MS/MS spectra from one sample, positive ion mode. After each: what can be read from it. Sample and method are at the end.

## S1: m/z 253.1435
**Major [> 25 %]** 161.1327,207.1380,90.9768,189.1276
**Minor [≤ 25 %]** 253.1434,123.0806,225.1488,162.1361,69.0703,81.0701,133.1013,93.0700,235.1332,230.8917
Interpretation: Composition C14H21O4+; not identified further. Retention 223 s.

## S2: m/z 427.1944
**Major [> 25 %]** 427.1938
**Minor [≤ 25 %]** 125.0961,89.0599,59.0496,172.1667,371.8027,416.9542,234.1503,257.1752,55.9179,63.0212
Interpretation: Ion C19H32NaO9+, likely [M+Na]+ of C19H32O9; structure open. Another ion of the same compound would help confirm this. Retention 223 s.

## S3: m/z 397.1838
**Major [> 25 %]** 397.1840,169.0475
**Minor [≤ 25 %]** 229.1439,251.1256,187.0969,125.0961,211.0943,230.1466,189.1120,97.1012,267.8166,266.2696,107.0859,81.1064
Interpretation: Ion C18H30NaO8+, likely [M+Na]+ of C18H30O8; structure open. Class: Carboxylic acids and derivatives. Retention 232 s.
Possible structures for C18H30O8 [M+Na]+ (probability): 0.07 CC(COC(=O)CCCCC(=O)O)OC(=O)CCCCCCCC(=O)O (in silico); 0.03 CC(COC(=O)CCCCCCCC(=O)O)OC(=O)CCCCC(=O)O (in silico); 0.90 none of these

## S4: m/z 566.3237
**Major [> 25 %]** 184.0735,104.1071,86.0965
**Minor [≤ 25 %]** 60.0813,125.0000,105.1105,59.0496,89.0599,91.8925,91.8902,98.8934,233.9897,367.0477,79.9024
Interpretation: Composition C28H50NNaO7P+; not identified further. Class: Glycerophospholipids. Retention 285 s.

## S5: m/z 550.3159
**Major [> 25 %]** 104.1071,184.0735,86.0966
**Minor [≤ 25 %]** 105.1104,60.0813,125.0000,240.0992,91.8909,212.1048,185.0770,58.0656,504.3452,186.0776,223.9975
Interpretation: Composition C26H49NO9P+; not identified further. Class: Glycerophospholipids. Retention 313 s.

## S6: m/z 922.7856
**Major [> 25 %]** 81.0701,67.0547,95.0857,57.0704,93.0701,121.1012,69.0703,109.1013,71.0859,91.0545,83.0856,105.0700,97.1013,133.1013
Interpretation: Ion formula probably C59H104NO6+. Retention 469 s.

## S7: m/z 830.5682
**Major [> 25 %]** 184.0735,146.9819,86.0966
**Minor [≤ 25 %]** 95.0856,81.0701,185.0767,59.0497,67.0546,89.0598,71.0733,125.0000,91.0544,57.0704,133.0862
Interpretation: Composition C46H82NNaO8P+; not identified further. Retention 487 s.

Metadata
Organism or sample type: Mus musculus
Mass spectrometer: Q Exactive
Method: C18 positive mode DDA Q Exactive
Material: serum
Dataset: Maternal Infant Mouse Antibiotics
Tags: antibiotics, milk
Repository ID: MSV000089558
